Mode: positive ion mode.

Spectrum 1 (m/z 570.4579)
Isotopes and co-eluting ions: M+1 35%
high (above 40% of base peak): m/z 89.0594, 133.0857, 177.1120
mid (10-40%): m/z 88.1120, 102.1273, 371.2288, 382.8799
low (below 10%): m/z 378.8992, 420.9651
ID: Ion formula C29H64NO9+; adduct and structure open. Eluted at 20.5 min. CE 30.
Peak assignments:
- m/z 89.0594 C4H9O2+
- m/z 133.0857 C6H13O3+
- m/z 177.1120 C8H17O4+

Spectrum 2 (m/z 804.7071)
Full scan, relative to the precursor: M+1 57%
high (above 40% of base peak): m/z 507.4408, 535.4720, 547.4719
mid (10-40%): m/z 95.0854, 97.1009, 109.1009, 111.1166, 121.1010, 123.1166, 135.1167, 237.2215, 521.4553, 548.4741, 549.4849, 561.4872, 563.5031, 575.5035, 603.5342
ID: Lipid: TG 47:3 (C50H90O6, [M+NH4]+). Eluted at 20.5 min. CE 30.
Peak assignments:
- m/z 95.0854 C7H11+
- m/z 97.1009 C7H13+
- m/z 109.1009 C8H13+
- m/z 111.1166 C8H15+
- m/z 121.1010 C9H13+
- m/z 123.1166 C9H15+
- m/z 135.1167 C10H15+
- m/z 237.2215 C16H29O+
- m/z 507.4408 C32H59O4+
- m/z 521.4553 C33H61O4+
- m/z 535.4720 C34H63O4+
- m/z 547.4719 C35H63O4+
- m/z 561.4872 C36H65O4+
- m/z 563.5031 C36H67O4+
- m/z 575.5035 C37H67O4+
- m/z 603.5342 C39H71O4+

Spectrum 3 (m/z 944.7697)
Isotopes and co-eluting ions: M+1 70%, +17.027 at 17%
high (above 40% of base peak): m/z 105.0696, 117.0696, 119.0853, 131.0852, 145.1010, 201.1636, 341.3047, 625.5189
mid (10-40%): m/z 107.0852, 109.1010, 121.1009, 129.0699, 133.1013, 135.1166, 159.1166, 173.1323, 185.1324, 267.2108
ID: Level 3: TG 58:10 | C61H98O6 | [M+NH4]+. Eluted at 20.5 min. CE 30.
Peak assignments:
- m/z 105.0696 C8H9+
- m/z 107.0852 C8H11+
- m/z 109.1010 C8H13+
- m/z 117.0696 C9H9+
- m/z 119.0853 C9H11+
- m/z 121.1009 C9H13+
- m/z 129.0699 C10H9+
- m/z 131.0852 C10H11+
- m/z 133.1013 C10H13+
- m/z 135.1166 C10H15+
- m/z 145.1010 C11H13+
- m/z 159.1166 C12H15+
- m/z 173.1323 C13H17+
- m/z 185.1324 C14H17+
- m/z 201.1636 C15H21+
- m/z 267.2108 C20H27+
- m/z 341.3047 C21H41O3+
- m/z 625.5189 C41H69O4+

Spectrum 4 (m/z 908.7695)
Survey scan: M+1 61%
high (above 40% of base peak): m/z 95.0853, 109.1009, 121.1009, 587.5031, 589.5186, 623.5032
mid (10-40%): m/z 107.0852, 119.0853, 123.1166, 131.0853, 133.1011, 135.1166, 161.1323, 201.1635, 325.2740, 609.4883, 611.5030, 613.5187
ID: [M+NH4]+ of TG 55:7, C58H98O6 (rule-based lipid annotation). Eluted at 20.5 min. CE 30.
Peak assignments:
- m/z 95.0853 C7H11+
- m/z 107.0852 C8H11+
- m/z 109.1009 C8H13+
- m/z 119.0853 C9H11+
- m/z 121.1009 C9H13+
- m/z 123.1166 C9H15+
- m/z 131.0853 C10H11+
- m/z 133.1011 C10H13+
- m/z 135.1166 C10H15+
- m/z 161.1323 C12H17+
- m/z 201.1635 C15H21+
- m/z 325.2740 C20H37O3+
- m/z 587.5031 C38H67O4+
- m/z 589.5186 C38H69O4+
- m/z 609.4883 C40H65O4+
- m/z 611.5030 C40H67O4+
- m/z 613.5187 C40H69O4+
- m/z 623.5032 C41H67O4+

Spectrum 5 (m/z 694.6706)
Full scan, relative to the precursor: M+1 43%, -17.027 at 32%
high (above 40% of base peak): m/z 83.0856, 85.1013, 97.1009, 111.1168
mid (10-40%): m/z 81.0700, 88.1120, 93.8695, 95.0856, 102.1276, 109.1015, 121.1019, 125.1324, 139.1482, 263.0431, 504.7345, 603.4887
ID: Ion formula C44H88NO4+; adduct and structure open. Eluted at 20.5 min. CE 30.
Peak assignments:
- m/z 81.0700 C6H9+
- m/z 83.0856 C6H11+
- m/z 85.1013 C6H13+
- m/z 95.0856 C7H11+
- m/z 97.1009 C7H13+
- m/z 109.1015 C8H13+
- m/z 111.1168 C8H15+
- m/z 121.1019 C9H13+
- m/z 125.1324 C9H17+
- m/z 139.1482 C10H19+

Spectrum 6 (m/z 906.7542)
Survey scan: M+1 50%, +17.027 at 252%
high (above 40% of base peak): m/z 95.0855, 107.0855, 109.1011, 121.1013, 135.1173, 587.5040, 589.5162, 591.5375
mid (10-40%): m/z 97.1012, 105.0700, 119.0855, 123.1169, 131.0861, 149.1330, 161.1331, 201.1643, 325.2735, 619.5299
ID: Ion formula C58H100NO6+; adduct and structure open. Likely class: Glycerolipids. Eluted at 20.5 min. CE 30.
Peak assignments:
- m/z 95.0855 C7H11+
- m/z 97.1012 C7H13+
- m/z 105.0700 C8H9+
- m/z 107.0855 C8H11+
- m/z 109.1011 C8H13+
- m/z 119.0855 C9H11+
- m/z 121.1013 C9H13+
- m/z 123.1169 C9H15+
- m/z 131.0861 C10H11+
- m/z 135.1173 C10H15+
- m/z 149.1330 C11H17+
- m/z 161.1331 C12H17+
- m/z 201.1643 C15H21+
- m/z 325.2735 C20H37O3+
- m/z 587.5040 C38H67O4+
- m/z 589.5162 C38H69O4+
- m/z 591.5375 C41H69NO+•
- m/z 619.5299 C39H71O5+

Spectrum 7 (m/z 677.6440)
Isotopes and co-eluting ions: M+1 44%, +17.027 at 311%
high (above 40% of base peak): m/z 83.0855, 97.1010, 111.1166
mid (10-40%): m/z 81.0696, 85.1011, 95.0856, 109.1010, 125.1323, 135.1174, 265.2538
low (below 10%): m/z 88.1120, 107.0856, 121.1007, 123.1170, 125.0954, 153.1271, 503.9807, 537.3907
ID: Best ion formula, uncertain: C44H85O4+. Eluted at 20.5 min. CE 30.
Peak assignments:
- m/z 81.0696 C6H9+
- m/z 83.0855 C6H11+
- m/z 85.1011 C6H13+
- m/z 95.0856 C7H11+
- m/z 97.1010 C7H13+
- m/z 107.0856 C8H11+
- m/z 109.1010 C8H13+
- m/z 111.1166 C8H15+
- m/z 121.1007 C9H13+
- m/z 123.1170 C9H15+
- m/z 125.0954 C8H13O+
- m/z 125.1323 C9H17+
- m/z 135.1174 C10H15+
- m/z 153.1271 C10H17O+

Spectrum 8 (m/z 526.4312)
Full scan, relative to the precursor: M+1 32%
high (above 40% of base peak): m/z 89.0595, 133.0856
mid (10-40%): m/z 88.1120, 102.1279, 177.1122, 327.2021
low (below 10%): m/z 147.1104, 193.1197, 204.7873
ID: Ion formula C27H60NO8+; adduct and structure open. Eluted at 20.5 min. CE 30.

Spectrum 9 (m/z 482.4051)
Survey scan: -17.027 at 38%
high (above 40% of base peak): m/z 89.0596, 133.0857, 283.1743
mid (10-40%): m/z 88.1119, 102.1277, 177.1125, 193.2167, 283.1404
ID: Ion formula C25H56NO7+; adduct and structure open. Eluted at 20.5 min. CE 30.
Peak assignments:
- m/z 283.1743 C12H27O7+

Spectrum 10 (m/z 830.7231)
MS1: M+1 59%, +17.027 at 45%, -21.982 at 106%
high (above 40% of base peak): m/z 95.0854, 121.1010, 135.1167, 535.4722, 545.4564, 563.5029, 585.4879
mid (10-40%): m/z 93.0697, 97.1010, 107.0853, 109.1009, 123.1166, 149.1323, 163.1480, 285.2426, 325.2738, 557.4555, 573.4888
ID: C52H96NO6+; most likely C52H92O6 as [M+NH4]+. No structure assigned. Eluted at 20.5 min. CE 30.
Peak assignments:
- m/z 93.0697 C7H9+
- m/z 95.0854 C7H11+
- m/z 97.1010 C7H13+
- m/z 107.0853 C8H11+
- m/z 109.1009 C8H13+
- m/z 121.1010 C9H13+
- m/z 123.1166 C9H15+
- m/z 135.1167 C10H15+
- m/z 149.1323 C11H17+
- m/z 163.1480 C12H19+
- m/z 285.2426 C17H33O3+
- m/z 325.2738 C20H37O3+
- m/z 535.4722 C34H63O4+
- m/z 545.4564 C35H61O4+
- m/z 557.4555 C36H61O4+
- m/z 563.5029 C36H67O4+
- m/z 585.4879 C38H65O4+

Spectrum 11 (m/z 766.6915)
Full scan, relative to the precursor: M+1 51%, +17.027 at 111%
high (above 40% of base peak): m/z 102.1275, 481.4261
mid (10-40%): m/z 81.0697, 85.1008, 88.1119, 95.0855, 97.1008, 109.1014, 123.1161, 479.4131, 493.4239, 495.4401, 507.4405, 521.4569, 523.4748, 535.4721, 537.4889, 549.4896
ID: Ion formula C47H92NO6+; adduct and structure open. Likely class: Glycerolipids. Eluted at 20.5 min. CE 30.
Peak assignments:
- m/z 81.0697 C6H9+
- m/z 85.1008 C6H13+
- m/z 95.0855 C7H11+
- m/z 97.1008 C7H13+
- m/z 109.1014 C8H13+
- m/z 123.1161 C9H15+
- m/z 493.4239 C31H57O4+
- m/z 495.4401 C31H59O4+
- m/z 507.4405 C32H59O4+
- m/z 521.4569 C33H61O4+
- m/z 535.4721 C34H63O4+

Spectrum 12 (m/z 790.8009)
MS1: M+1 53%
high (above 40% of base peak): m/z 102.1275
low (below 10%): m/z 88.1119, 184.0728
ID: No confident match or formula. Eluted at 20.5 min. CE 30.

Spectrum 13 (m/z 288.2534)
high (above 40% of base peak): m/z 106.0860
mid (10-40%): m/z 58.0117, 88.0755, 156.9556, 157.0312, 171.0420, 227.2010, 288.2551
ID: Lauryl diethanolamide, CCCCCCCCCCCC(=O)N(CCO)CCO or a close isomer (C16H33NO3, [M+H]+). Eluted at 20.5 min. CE 30.
Peak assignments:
- m/z 88.0755 C4H10NO+
- m/z 106.0860 C4H12NO2+
- m/z 227.2010 C14H27O2+ loss of C2H7NO
- m/z 288.2551 C16H34NO3+ (precursor)
Ranked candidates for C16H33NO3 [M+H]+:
- Lauryl diethanolamide, CCCCCCCCCCCC(=O)N(CCO)CCO, p=0.15
- something else, p=0.85

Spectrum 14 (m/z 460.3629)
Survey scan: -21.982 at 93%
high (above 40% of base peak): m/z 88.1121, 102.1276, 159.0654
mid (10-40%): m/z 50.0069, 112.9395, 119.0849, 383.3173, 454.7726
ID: Ion formula C25H50NO6+; adduct and structure open. Eluted at 20.5 min. CE 30.
Peak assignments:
- m/z 119.0849 C9H11+
- m/z 159.0654 C7H11O4+

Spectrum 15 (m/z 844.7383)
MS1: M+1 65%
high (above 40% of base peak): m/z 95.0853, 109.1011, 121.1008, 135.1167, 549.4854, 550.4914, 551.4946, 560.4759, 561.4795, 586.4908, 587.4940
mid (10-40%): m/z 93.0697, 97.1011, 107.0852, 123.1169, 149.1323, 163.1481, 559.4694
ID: Level 3: TG 50:4 | C53H94O6 | [M+NH4]+. Eluted at 20.5 min. CE 30.
Peak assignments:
- m/z 93.0697 C7H9+
- m/z 95.0853 C7H11+
- m/z 97.1011 C7H13+
- m/z 107.0852 C8H11+
- m/z 109.1011 C8H13+
- m/z 121.1008 C9H13+
- m/z 123.1169 C9H15+
- m/z 135.1167 C10H15+
- m/z 149.1323 C11H17+
- m/z 163.1481 C12H19+
- m/z 549.4854 C35H65O4+
- m/z 559.4694 C36H63O4+

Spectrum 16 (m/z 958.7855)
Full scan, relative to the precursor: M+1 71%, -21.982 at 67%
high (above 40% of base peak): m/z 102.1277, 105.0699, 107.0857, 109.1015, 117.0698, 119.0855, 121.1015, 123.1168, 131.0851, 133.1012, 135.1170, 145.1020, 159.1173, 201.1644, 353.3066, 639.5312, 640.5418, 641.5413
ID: Ion formula C62H104NO6+; adduct and structure open. Eluted at 20.5 min. CE 30.
Peak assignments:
- m/z 105.0699 C8H9+
- m/z 107.0857 C8H11+
- m/z 109.1015 C8H13+
- m/z 117.0698 C9H9+
- m/z 119.0855 C9H11+
- m/z 121.1015 C9H13+
- m/z 123.1168 C9H15+
- m/z 131.0851 C10H11+
- m/z 133.1012 C10H13+
- m/z 135.1170 C10H15+
- m/z 159.1173 C12H15+
- m/z 201.1644 C15H21+
- m/z 353.3066 C25H39N+•
- m/z 640.5418 C42H72O4+•

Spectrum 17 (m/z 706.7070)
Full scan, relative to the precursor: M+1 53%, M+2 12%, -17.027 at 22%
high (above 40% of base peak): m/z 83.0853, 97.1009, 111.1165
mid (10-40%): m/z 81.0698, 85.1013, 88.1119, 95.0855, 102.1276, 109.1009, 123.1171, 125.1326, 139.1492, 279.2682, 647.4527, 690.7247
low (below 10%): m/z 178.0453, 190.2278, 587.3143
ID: Ion formula C46H92NO3+; adduct and structure open. Eluted at 20.5 min. CE 30.
Peak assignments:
- m/z 81.0698 C6H9+
- m/z 83.0853 C6H11+
- m/z 85.1013 C6H13+
- m/z 95.0855 C7H11+
- m/z 97.1009 C7H13+
- m/z 109.1009 C8H13+
- m/z 111.1165 C8H15+
- m/z 123.1171 C9H15+
- m/z 125.1326 C9H17+
- m/z 279.2682 C19H35O+

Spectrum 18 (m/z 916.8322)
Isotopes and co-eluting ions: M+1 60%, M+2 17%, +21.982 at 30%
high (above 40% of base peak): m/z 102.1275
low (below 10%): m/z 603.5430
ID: Ion formula C58H110NO6+; adduct and structure open. Eluted at 20.6 min. CE 30.

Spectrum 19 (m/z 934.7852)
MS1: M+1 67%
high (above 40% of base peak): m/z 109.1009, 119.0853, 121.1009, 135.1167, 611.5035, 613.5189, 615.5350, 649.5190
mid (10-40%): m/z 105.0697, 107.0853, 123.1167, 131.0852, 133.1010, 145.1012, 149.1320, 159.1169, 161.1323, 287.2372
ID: Level 3: TG 57:8 | C60H100O6 | [M+NH4]+. Eluted at 20.6 min. CE 30.
Peak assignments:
- m/z 105.0697 C8H9+
- m/z 107.0853 C8H11+
- m/z 109.1009 C8H13+
- m/z 119.0853 C9H11+
- m/z 121.1009 C9H13+
- m/z 123.1167 C9H15+
- m/z 131.0852 C10H11+
- m/z 133.1010 C10H13+
- m/z 135.1167 C10H15+
- m/z 145.1012 C11H13+
- m/z 149.1320 C11H17+
- m/z 159.1169 C12H15+
- m/z 161.1323 C12H17+
- m/z 287.2372 C20H31O+
- m/z 611.5035 C40H67O4+
- m/z 613.5189 C40H69O4+
- m/z 615.5350 C40H71O4+
- m/z 649.5190 C43H69O4+

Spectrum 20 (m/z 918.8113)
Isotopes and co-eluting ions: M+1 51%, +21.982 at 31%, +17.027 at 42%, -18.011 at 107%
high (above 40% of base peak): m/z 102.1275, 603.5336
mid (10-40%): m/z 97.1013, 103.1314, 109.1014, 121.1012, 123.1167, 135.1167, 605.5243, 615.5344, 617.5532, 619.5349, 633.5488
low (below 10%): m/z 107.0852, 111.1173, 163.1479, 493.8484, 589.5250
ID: Ion formula C57H108NO7+; adduct and structure open. Eluted at 20.6 min. CE 30.
Peak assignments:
- m/z 97.1013 C7H13+
- m/z 107.0852 C8H11+
- m/z 109.1014 C8H13+
- m/z 111.1173 C8H15+
- m/z 121.1012 C9H13+
- m/z 123.1167 C9H15+
- m/z 135.1167 C10H15+
- m/z 163.1479 C12H19+
- m/z 603.5336 C39H71O4+
- m/z 615.5344 C40H71O4+

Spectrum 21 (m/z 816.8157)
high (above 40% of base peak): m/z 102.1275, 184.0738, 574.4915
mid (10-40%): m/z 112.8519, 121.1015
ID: No annotation. Eluted at 20.6 min. CE 30.

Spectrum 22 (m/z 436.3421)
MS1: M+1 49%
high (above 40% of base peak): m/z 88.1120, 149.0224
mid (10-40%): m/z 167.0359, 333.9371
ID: Ion formula C26H46NO4+; adduct and structure open. Eluted at 20.6 min. CE 30.
Peak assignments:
- m/z 149.0224 C8H5O3+

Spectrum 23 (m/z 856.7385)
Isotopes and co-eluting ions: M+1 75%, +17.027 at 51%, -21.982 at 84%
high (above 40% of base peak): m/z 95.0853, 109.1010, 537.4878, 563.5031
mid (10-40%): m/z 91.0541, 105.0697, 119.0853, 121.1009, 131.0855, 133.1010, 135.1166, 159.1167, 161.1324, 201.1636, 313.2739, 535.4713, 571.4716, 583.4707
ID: Level 3: TG 51:5 | C54H94O6 | [M+NH4]+. Only the total of carbons and double bonds is known. Eluted at 20.6 min. CE 30.
Peak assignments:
- m/z 91.0541 C7H7+
- m/z 95.0853 C7H11+
- m/z 105.0697 C8H9+
- m/z 109.1010 C8H13+
- m/z 119.0853 C9H11+
- m/z 121.1009 C9H13+
- m/z 131.0855 C10H11+
- m/z 133.1010 C10H13+
- m/z 135.1166 C10H15+
- m/z 159.1167 C12H15+
- m/z 161.1324 C12H17+
- m/z 201.1636 C15H21+
- m/z 313.2739 C19H37O3+
- m/z 535.4713 C34H63O4+
- m/z 537.4878 C34H65O4+
- m/z 563.5031 C36H67O4+
- m/z 571.4716 C37H63O4+
- m/z 583.4707 C38H63O4+

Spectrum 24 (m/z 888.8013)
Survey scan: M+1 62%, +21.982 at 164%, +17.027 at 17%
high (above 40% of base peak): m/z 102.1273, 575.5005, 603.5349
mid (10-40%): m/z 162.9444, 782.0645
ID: Ion formula C56H106NO6+; adduct and structure open. Likely class: Glycerolipids. Eluted at 20.6 min. CE 30.
Peak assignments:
- m/z 603.5349 C39H71O4+

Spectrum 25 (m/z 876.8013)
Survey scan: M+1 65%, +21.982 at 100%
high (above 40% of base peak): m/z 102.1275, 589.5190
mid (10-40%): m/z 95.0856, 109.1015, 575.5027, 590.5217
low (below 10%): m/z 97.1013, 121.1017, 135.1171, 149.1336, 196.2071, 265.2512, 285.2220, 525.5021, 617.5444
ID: Ion formula C55H106NO6+; adduct and structure open. Eluted at 20.6 min. CE 30.
Peak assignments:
- m/z 95.0856 C7H11+
- m/z 97.1013 C7H13+
- m/z 109.1015 C8H13+
- m/z 121.1017 C9H13+
- m/z 135.1171 C10H15+
- m/z 265.2512 C18H33O+
- m/z 575.5027 C37H67O4+
- m/z 589.5190 C38H69O4+

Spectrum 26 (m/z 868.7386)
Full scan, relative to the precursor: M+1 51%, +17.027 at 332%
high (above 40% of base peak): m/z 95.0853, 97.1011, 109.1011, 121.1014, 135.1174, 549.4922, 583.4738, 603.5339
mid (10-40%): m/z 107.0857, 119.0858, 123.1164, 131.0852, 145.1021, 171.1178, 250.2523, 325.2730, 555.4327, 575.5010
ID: Ion formula C55H98NO6+; adduct and structure open. Likely class: Glycerolipids. Eluted at 20.6 min. CE 30.
Peak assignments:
- m/z 95.0853 C7H11+
- m/z 97.1011 C7H13+
- m/z 107.0857 C8H11+
- m/z 109.1011 C8H13+
- m/z 119.0858 C9H11+
- m/z 121.1014 C9H13+
- m/z 123.1164 C9H15+
- m/z 131.0852 C10H11+
- m/z 135.1174 C10H15+
- m/z 250.2523 C17H32N+
- m/z 325.2730 C20H37O3+
- m/z 575.5010 C37H67O4+
- m/z 603.5339 C39H71O4+

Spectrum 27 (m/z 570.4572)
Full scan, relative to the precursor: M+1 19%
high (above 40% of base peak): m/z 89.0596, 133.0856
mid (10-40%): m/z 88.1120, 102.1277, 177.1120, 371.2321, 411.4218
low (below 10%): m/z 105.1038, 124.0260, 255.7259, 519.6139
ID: C29H64NO9+; most likely C29H60O9 as [M+NH4]+. No structure assigned. Eluted at 20.6 min. CE 30.
Peak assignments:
- m/z 89.0596 C4H9O2+
- m/z 133.0856 C6H13O3+
- m/z 177.1120 C8H17O4+
Ranked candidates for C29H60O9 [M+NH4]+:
- CCCCCCCCCCCC(C)OCCOCCOCCOCCOCCOCCOCCOCCO, p=0.26
- CCCCCCCCCCCCCOCCOCCOCCOCCOCCOCCOCCOCCO, p=0.14
- CCCCCCCCCCC(CC)OCCOCCOCCOCCOCCOCCOCCOCCO (in silico), p=0.04
- CCCCCCC(CCCCCC)OCCOCCOCCOCCOCCOCCOCCOCCO (in silico), p=0.03
- something else, p=0.53

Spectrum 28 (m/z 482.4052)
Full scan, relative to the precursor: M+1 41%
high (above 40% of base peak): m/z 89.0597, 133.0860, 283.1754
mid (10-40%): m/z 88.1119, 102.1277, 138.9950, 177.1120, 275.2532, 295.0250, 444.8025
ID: Ion formula C25H56NO7+; adduct and structure open. Likely class: Organooxygen compounds. Eluted at 20.6 min. CE 30.
Peak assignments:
- m/z 283.1754 C12H27O7+

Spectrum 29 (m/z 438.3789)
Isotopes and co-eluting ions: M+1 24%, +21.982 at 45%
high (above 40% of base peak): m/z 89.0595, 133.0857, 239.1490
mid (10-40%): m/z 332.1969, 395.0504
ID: Ion formula C23H52NO6+; adduct and structure open. Likely class: Organooxygen compounds. Eluted at 20.6 min. CE 30.
Peak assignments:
- m/z 239.1490 C10H23O6+

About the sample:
Organism: Caenorhabditis elegans
MS platform: Thermo Orbitrap ID-X Tribrid
Study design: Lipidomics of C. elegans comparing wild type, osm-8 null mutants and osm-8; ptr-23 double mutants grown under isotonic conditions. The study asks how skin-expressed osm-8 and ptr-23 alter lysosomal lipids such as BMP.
Medium: NGM plates with OP50, 51 mM NaCl
Time: day 1 adult
Method: positive mode lipidomics, C18
Genotype: wild type
Material: whole worms (day 1 adults)
Data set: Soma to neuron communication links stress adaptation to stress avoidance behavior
